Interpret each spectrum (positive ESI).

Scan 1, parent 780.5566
86.098 ... 3%
184.074 ... 100% C5H15NO4P+
185.077 ... 6%
427.284 ... 4%
778.529 ... 2%
780.559 ... 21% precursor
Result: Fragments are those of a phosphatidylcholine. Mass fits PC 36:5, C44H78NO8P, as [M+H]+. Retention 9.0 min.

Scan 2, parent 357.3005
81.070 ... 7% C6H9+
83.085 ... 9% C6H11+
95.086 ... 12% C7H11+
97.101 ... 8% C7H13+
109.101 ... 9% C8H13+
121.101 ... 15% C9H13+
123.117 ... 6% C9H15+
135.117 ... 15% C10H15+
149.133 ... 7% C11H17+
151.148 ... 6% C11H19+
247.242 ... 31% C18H31+ (loss of C3H10O4)
248.245 ... 7%
265.253 ... 100% C18H33O+ (loss of C3H8O3)
266.257 ... 19%
283.264 ... 12% C18H35O2+ (loss of C3H6O2)
339.289 ... 58% C21H39O3+ (loss of H2O)
340.294 ... 13%
357.301 ... 25% precursor
Result: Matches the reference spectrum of MG 18:1: C21H40O4, ion [M+H]+. (monoacylglycerol). Retention 9.5 min.

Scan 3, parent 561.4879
81.069 ... 12% C6H9+
83.085 ... 21% C6H11+
95.085 ... 13% C7H11+
97.102 ... 38% C7H13+
111.117 ... 26% C8H15+
125.132 ... 25% C9H17+
133.100 ... 13%
147.116 ... 11%
149.134 ... 12%
151.112 ... 11% C10H15O+
245.227 ... 40% C18H29+
263.237 ... 100% C18H31O+
264.243 ... 22%
281.248 ... 42% C18H33O2+
385.262 ... 29%
385.762 ... 13%
543.478 ... 22% C36H63O3+ (loss of H2O)
561.488 ... 65% precursor
Result: Ion formula C36H65O4+; adduct and structure open. Class: Fatty Acyls. Confidence 1.00. Retention 9.5 min.

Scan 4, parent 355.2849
81.070 ... 13% C6H9+
95.085 ... 11%
109.101 ... 11% C8H13+
121.101 ... 12% C9H13+
123.117 ... 11% C9H15+
135.116 ... 7%
147.117 ... 10% C11H15+
161.133 ... 6% C12H17+ (loss of C9H22O4)
163.148 ... 10% C12H19+ (loss of C9H20O4)
165.165 ... 9%
175.149 ... 11% C13H19+ (loss of C8H20O4)
245.227 ... 40% C18H29+ (loss of C3H10O4)
246.229 ... 7%
263.237 ... 100% C18H31O+ (loss of C3H8O3)
264.239 ... 18%
337.275 ... 43% C21H37O3+ (loss of H2O)
338.280 ... 12%
355.284 ... 21% precursor
Result: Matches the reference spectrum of MG 18:2: C21H38O4, ion [M+H]+. The chain is known only by its carbons and double bonds. Compound class: monoacylglycerol. Retention 8.7 min.

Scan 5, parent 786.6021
125.001 ... 5%
184.074 ... 100% C5H15NO4P+
185.075 ... 7%
782.549 ... 2%
784.587 ... 15%
786.602 ... 38% precursor
Result: [M+H]+ of PC 36:2, C44H84NO8P (rule-based lipid annotation). Retention 8.5 min.

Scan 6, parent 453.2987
85.102 ... 2%
95.086 ... 2%
109.103 ... 2%
113.001 ... 19% CH6O4P+
137.136 ... 2%
169.026 ... 74% C4H10O5P+
187.039 ... 11%
188.053 ... 2%
267.269 ... 5% C18H35O+ (loss of C4H11O6P)
285.279 ... 3%
341.306 ... 100% C21H41O3+ (loss of CH5O4P)
342.308 ... 24%
343.315 ... 3%
435.288 ... 42% C22H44O6P+ (loss of H2O)
436.291 ... 7%
Result: Likely formula C22H45O7P ([M+H]+, ion C22H46O7P+). Class: Glycerophospholipids. Confidence 0.96. Retention 9.6 min.
Ranked candidates for C22H45O7P [M+H]+: CCCCCCCCCCCCCCCCCC(=O)OCC(O)COP(=O)(O)OC 0.54; CCCCCCCCCCCCCCCCCC(=O)OC(CO)COP(=O)(O)OC (in silico) 0.03; other 0.43

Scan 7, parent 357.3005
81.070 ... 6% C6H9+
83.086 ... 6% C6H11+
95.085 ... 8% C7H11+
97.101 ... 6% C7H13+
109.101 ... 6% C8H13+
111.116 ... 4% C8H15+
121.101 ... 12% C9H13+
123.117 ... 4% C9H15+
135.117 ... 13% C10H15+
149.133 ... 6% C11H17+
247.243 ... 27% C18H31+ (loss of C3H10O4)
248.246 ... 5%
265.253 ... 100% C18H33O+ (loss of C3H8O3)
266.256 ... 16%
283.264 ... 13% C18H35O2+ (loss of C3H6O2)
339.290 ... 53% C21H39O3+ (loss of H2O)
340.294 ... 13%
357.301 ... 28% precursor
Result: MG 18:1, C21H40O4, [M+H]+ (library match). Double-bond position and branching are not determined. Class: monoacylglycerol. Retention 9.6 min.

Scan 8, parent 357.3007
81.069 ... 7% C6H9+
83.086 ... 8% C6H11+
95.085 ... 6% C7H11+
97.102 ... 6% C7H13+
109.101 ... 4% C8H13+
111.117 ... 4% C8H15+
121.101 ... 9% C9H13+
123.117 ... 6% C9H15+
135.117 ... 15% C10H15+
151.148 ... 6% C11H19+
247.242 ... 32% C18H31+ (loss of C3H10O4)
248.245 ... 7%
265.253 ... 100% C18H33O+ (loss of C3H8O3)
266.256 ... 16%
283.265 ... 11%
339.290 ... 76% C21H39O3+ (loss of H2O)
340.295 ... 15%
357.301 ... 34% precursor
Result: [M+H]+ of MG 18:1, C21H40O4; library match, given at the level the spectrum supports. Belongs to monoacylglycerol. Retention 9.4 min.

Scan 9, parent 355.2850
81.070 ... 17% C6H9+
95.085 ... 21% C7H11+
109.101 ... 16% C8H13+
121.101 ... 10% C9H13+
123.116 ... 12% C9H15+
133.102 ... 10% C10H13+
137.132 ... 10% C10H17+
147.118 ... 8% C11H15+
149.133 ... 8% C11H17+
163.149 ... 8% C12H19+ (loss of C9H20O4)
175.148 ... 10% C13H19+ (loss of C8H20O4)
179.181 ... 7%
245.227 ... 47% C18H29+ (loss of C3H10O4)
246.231 ... 11%
263.237 ... 100% C18H31O+ (loss of C3H8O3)
264.241 ... 21%
337.274 ... 42% C21H37O3+ (loss of H2O)
355.285 ... 16% precursor
Result: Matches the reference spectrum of MG 18:2: C21H38O4, ion [M+H]+. The chain is known only by its carbons and double bonds. Belongs to monoacylglycerol. Retention 8.9 min.

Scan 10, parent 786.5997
124.999 ... 5% C2H6O4P+
184.074 ... 100% C5H15NO4P+
185.076 ... 9%
186.079 ... 2%
784.583 ... 14%
786.602 ... 20% precursor
Result: Fragments are those of a phosphatidylcholine. Mass fits PC 36:2, C44H84NO8P, as [M+H]+. Retention 8.6 min.

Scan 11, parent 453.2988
85.101 ... 5% C6H13+
95.086 ... 4%
109.100 ... 2%
113.000 ... 22% CH6O4P+
169.027 ... 81% C4H10O5P+
170.030 ... 3%
187.038 ... 8% C4H12O6P+
267.263 ... 3%
285.282 ... 2%
341.306 ... 100% C21H41O3+ (loss of CH5O4P)
342.311 ... 20%
343.321 ... 2%
435.288 ... 38% C22H44O6P+ (loss of H2O)
436.290 ... 11%
Result: Likely formula C22H45O7P ([M+H]+, ion C22H46O7P+). Class: Glycerophospholipids. Confidence 0.96. Retention 9.6 min.
Ranked candidates for C22H45O7P [M+H]+: CCCCCCCCCCCCCCCCCC(=O)OCC(O)COP(=O)(O)OC 0.54; CCCCCCCCCCCCCCCCCC(=O)OC(CO)COP(=O)(O)OC (in silico) 0.03; other 0.43

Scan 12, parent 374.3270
83.085 ... 9% C6H11+
95.086 ... 12% C7H11+
97.101 ... 12% C7H13+
121.102 ... 14% C9H13+
135.115 ... 13%
149.134 ... 11%
247.243 ... 27% C18H31+ (loss of C3H13NO4)
265.253 ... 100% C18H33O+ (loss of C3H11NO3)
266.259 ... 15%
283.268 ... 10%
339.223 ... 48%
339.290 ... 55% C21H39O3+ (loss of H2O + NH3)
340.226 ... 9%
340.291 ... 9%
357.234 ... 20%
357.300 ... 66% C21H41O4+ (loss of NH3)
358.305 ... 15%
372.292 ... 15%
Result: [M+NH4]+ of MG 18:1, C21H40O4. Confidence 0.91. Retention 9.5 min.

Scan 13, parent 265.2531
79.055 ... 5% C6H7+ (loss of C12H26O)
81.070 ... 4% C6H9+ (loss of C12H24O)
83.086 ... 7% C6H11+ (loss of C12H22O)
95.085 ... 10% C7H11+ (loss of C11H22O)
97.063 ... 4%
97.101 ... 6% C7H13+ (loss of C11H20O)
109.101 ... 6% C8H13+ (loss of C10H20O)
111.120 ... 4%
121.101 ... 13% C9H13+ (loss of C9H20O)
123.115 ... 5%
135.116 ... 9% C10H15+ (loss of C8H18O)
137.134 ... 3%
149.133 ... 4% C11H17+ (loss of C7H16O)
246.226 ... 3%
247.240 ... 11%
248.249 ... 4%
263.235 ... 4%
265.253 ... 100% precursor
Result: Ion formula C18H33O+; adduct and structure open. Class: Fatty Acyls. May be an in-source fragment. Confidence 1.00. Retention 9.5 min.

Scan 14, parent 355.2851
81.069 ... 14% C6H9+
83.084 ... 9%
95.085 ... 17% C7H11+
107.085 ... 9% C8H11+
109.100 ... 14% C8H13+
121.101 ... 14% C9H13+
147.118 ... 11% C11H15+
163.148 ... 9% C12H19+ (loss of C9H20O4)
165.163 ... 17% C12H21+ (loss of C9H18O4)
175.148 ... 12% C13H19+ (loss of C8H20O4)
179.180 ... 12% C13H23+ (loss of C8H16O4)
245.227 ... 45% C18H29+ (loss of C3H10O4)
246.229 ... 12%
263.237 ... 100% C18H31O+ (loss of C3H8O3)
264.240 ... 17%
337.275 ... 61% C21H37O3+ (loss of H2O)
338.281 ... 9%
355.282 ... 23% precursor
Result: MG 18:2, C21H38O4, [M+H]+ (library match). The chain is known only by its carbons and double bonds. (monoacylglycerol). Retention 8.7 min.

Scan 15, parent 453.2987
95.086 ... 3%
109.101 ... 2%
112.999 ... 28% CH6O4P+
169.026 ... 93% C4H10O5P+
170.031 ... 3%
171.028 ... 2%
187.040 ... 6%
267.264 ... 3%
341.305 ... 100% C21H41O3+ (loss of CH5O4P)
342.313 ... 13%
343.311 ... 4%
435.288 ... 43% C22H44O6P+ (loss of H2O)
436.295 ... 11%
437.296 ... 2%
Result: Likely formula C22H45O7P ([M+H]+, ion C22H46O7P+). Class: Glycerophospholipids. Confidence 0.97. Retention 9.6 min.
Ranked candidates for C22H45O7P [M+H]+: CCCCCCCCCCCCCCCCCC(=O)OCC(O)COP(=O)(O)OC 0.54; CCCCCCCCCCCCCCCCCC(=O)OC(CO)COP(=O)(O)OC (in silico) 0.03; other 0.43

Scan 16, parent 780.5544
86.095 ... 2%
125.000 ... 5% C2H6O4P+
184.074 ... 100% C5H15NO4P+
185.078 ... 6%
186.080 ... 2%
403.280 ... 3%
693.985 ... 4%
780.550 ... 29% precursor
Result: phosphatidylcholine; PC 36:5; C44H78NO8P; [M+H]+. Retention 9.2 min.

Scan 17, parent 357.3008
81.069 ... 8% C6H9+
83.085 ... 9% C6H11+
95.085 ... 12% C7H11+
97.101 ... 9% C7H13+
109.101 ... 9% C8H13+
111.117 ... 5% C8H15+
121.102 ... 14% C9H13+
123.117 ... 4% C9H15+
135.117 ... 14% C10H15+
149.132 ... 6% C11H17+
247.243 ... 27% C18H31+ (loss of C3H10O4)
248.247 ... 5%
265.253 ... 100% C18H33O+ (loss of C3H8O3)
266.257 ... 21%
283.264 ... 7% C18H35O2+ (loss of C3H6O2)
339.291 ... 52% C21H39O3+ (loss of H2O)
340.294 ... 12%
357.301 ... 23% precursor
Result: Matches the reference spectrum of MG 18:1: C21H40O4, ion [M+H]+. Double-bond position and branching are not determined. Belongs to monoacylglycerol. Possibly an in-source product of scan 12. Retention 9.5 min.

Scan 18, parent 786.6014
124.998 ... 3%
184.074 ... 100% C5H15NO4P+
185.076 ... 4%
385.243 ... 2%
784.586 ... 13%
786.602 ... 13% precursor
Result: Level 3: PC 36:2 | C44H84NO8P | [M+H]+. Retention 8.6 min.

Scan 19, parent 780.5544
125.000 ... 2%
184.073 ... 100% C5H15NO4P+
185.076 ... 2%
693.988 ... 4%
778.557 ... 2%
780.555 ... 23% precursor
Result: Fragments are those of a phosphatidylcholine. Mass fits PC 36:5, C44H78NO8P, as [M+H]+. Only the total of carbons and double bonds is known. Retention 9.1 min.

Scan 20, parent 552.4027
104.106 ... 26% C5H14NO+
125.001 ... 6%
184.074 ... 73% C5H15NO4P+
185.076 ... 4%
271.290 ... 2%
299.194 ... 3%
304.687 ... 3%
369.336 ... 12% C23H45O3+ (loss of C5H14NO4P)
370.337 ... 3%
423.299 ... 3%
449.289 ... 3%
523.264 ... 3%
534.390 ... 7%
549.408 ... 3%
549.465 ... 8%
550.423 ... 3%
550.476 ... 3%
552.404 ... 100% precursor
Result: [M+H]+ of LPC 20:0, C28H58NO7P (rule-based lipid annotation). Branching and the place of the chain on the backbone are not determined. Retention 9.2 min.

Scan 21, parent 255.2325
81.070 ... 11% C6H9+ (loss of C10H22O2)
83.085 ... 13% C6H11+ (loss of C10H20O2)
85.102 ... 24% C6H13+ (loss of C10H18O2)
97.102 ... 16% C7H13+ (loss of C9H18O2)
121.101 ... 13% C9H13+ (loss of C7H18O2)
125.096 ... 12% C8H13O+ (loss of C8H18O)
139.112 ... 11% C9H15O+ (loss of C7H16O)
143.108 ... 12%
149.134 ... 13%
153.129 ... 17%
162.125 ... 18%
163.150 ... 13%
167.144 ... 12% C11H19O+ (loss of C5H12O)
181.158 ... 22% C12H21O+ (loss of C4H10O)
219.211 ... 59% C16H27+ (loss of 2 H2O)
237.221 ... 100% C16H29O+ (loss of H2O)
238.226 ... 14%
255.233 ... 45% precursor
Result: Ion formula C16H31O2+; adduct and structure open. Confidence 1.00. Retention 9.2 min.

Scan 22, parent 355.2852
79.054 ... 9% C6H7+
81.067 ... 15%
83.084 ... 12%
95.086 ... 20% C7H11+
109.100 ... 16%
121.102 ... 8% C9H13+
123.116 ... 13%
133.103 ... 12%
135.118 ... 15% C10H15+
151.150 ... 9%
165.165 ... 9% C12H21+ (loss of C9H18O4)
175.148 ... 8% C13H19+ (loss of C8H20O4)
245.228 ... 49%
263.237 ... 100% C18H31O+ (loss of C3H8O3)
264.240 ... 10%
337.272 ... 45%
338.277 ... 8%
355.282 ... 29% precursor
Result: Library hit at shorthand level: MG 18:2 | C21H38O4 | [M+H]+. Compound class: monoacylglycerol. Retention 8.7 min.

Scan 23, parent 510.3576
173.022 ... 11% C3H10O6P+
184.070 ... 10%
185.040 ... 10%
276.057 ... 9%
338.342 ... 10% C22H44NO+ (loss of C3H9O6P)
365.315 ... 11%
369.335 ... 94%
370.337 ... 47%
371.231 ... 11%
371.264 ... 11%
371.460 ... 9%
371.770 ... 15%
380.271 ... 27%
434.874 ... 9%
449.311 ... 15%
492.345 ... 49% C25H51NO6P+ (loss of H2O)
508.385 ... 10%
510.361 ... 100% precursor
Result: Level 4: C25H53NO7P+. Retention 9.0 min.

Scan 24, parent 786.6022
125.001 ... 3%
184.074 ... 100% C5H15NO4P+
185.078 ... 5%
429.298 ... 4% C20H46O7P+
784.585 ... 14%
786.602 ... 30% precursor
Result: [M+H]+ of PC 36:2, C44H84NO8P (rule-based lipid annotation). Retention 9.6 min.

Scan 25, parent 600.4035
87.100 ... 3%
104.108 ... 17% C5H14NO+
125.000 ... 11% C2H6O4P+
184.074 ... 73% C5H15NO4P+
185.072 ... 7%
206.912 ... 3%
256.986 ... 4%
270.313 ... 4%
275.205 ... 3%
332.738 ... 4%
363.107 ... 3%
417.300 ... 3% C26H41O4+ (loss of C6H18NO3P)
456.118 ... 4%
458.800 ... 3%
569.988 ... 5%
582.398 ... 5%
598.372 ... 3%
600.402 ... 100% precursor
Result: lysophosphatidylcholine; LPC 24:4; C32H58NO7P; [M+H]+. Retention 8.4 min.

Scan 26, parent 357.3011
83.086 ... 9% C6H11+
85.105 ... 6%
95.084 ... 12%
97.100 ... 7% C7H13+
107.084 ... 5%
109.102 ... 10% C8H13+
111.079 ... 5%
111.116 ... 9% C8H15+
121.102 ... 11% C9H13+
135.117 ... 9% C10H15+
149.134 ... 5%
247.242 ... 23% C18H31+ (loss of C3H10O4)
265.254 ... 100% C18H33O+ (loss of C3H8O3)
266.258 ... 15%
283.262 ... 9%
339.290 ... 69% C21H39O3+ (loss of H2O)
340.295 ... 13%
357.302 ... 13% precursor
Result: Likely formula C21H40O4 ([M+H]+, ion C21H41O4+). Class: Glycerolipids. Confidence 0.98. Retention 9.4 min.

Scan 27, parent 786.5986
124.999 ... 5%
184.073 ... 100% C5H15NO4P+
185.076 ... 5%
337.206 ... 4%
783.543 ... 2%
784.586 ... 14%
786.607 ... 25% precursor
Result: Lipid: PC 36:2 (C44H84NO8P, [M+H]+). Sum composition; the individual chains are not resolved. Retention 8.7 min.

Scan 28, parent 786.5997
86.099 ... 3%
124.998 ... 4%
184.073 ... 100% C5H15NO4P+
185.078 ... 5%
186.081 ... 2%
784.584 ... 13%
786.598 ... 18% precursor
Result: PC 36:2, C44H84NO8P, [M+H]+; phosphatidylcholine by its class-specific fragments. Retention 8.6 min.

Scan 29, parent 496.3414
184.077 ... 15%
216.063 ... 10% C5H15NO6P+
232.876 ... 9%
265.094 ... 8%
313.277 ... 8%
324.329 ... 19%
325.979 ... 10%
355.321 ... 88% C22H43O3+ (loss of C2H8NO4P)
356.330 ... 17%
371.261 ... 35%
371.762 ... 11%
372.455 ... 9%
373.250 ... 10%
380.273 ... 11%
435.281 ... 9%
478.330 ... 44% C24H49NO6P+ (loss of H2O)
481.357 ... 9%
496.337 ... 100% precursor
Result: Level 4: C24H51NO7P+. Retention 8.5 min.

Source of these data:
Source: Mus musculus
Mass spectrometer: maXis
Treatment: poly I:C, no Streptococcus
Material: small intestine
Project: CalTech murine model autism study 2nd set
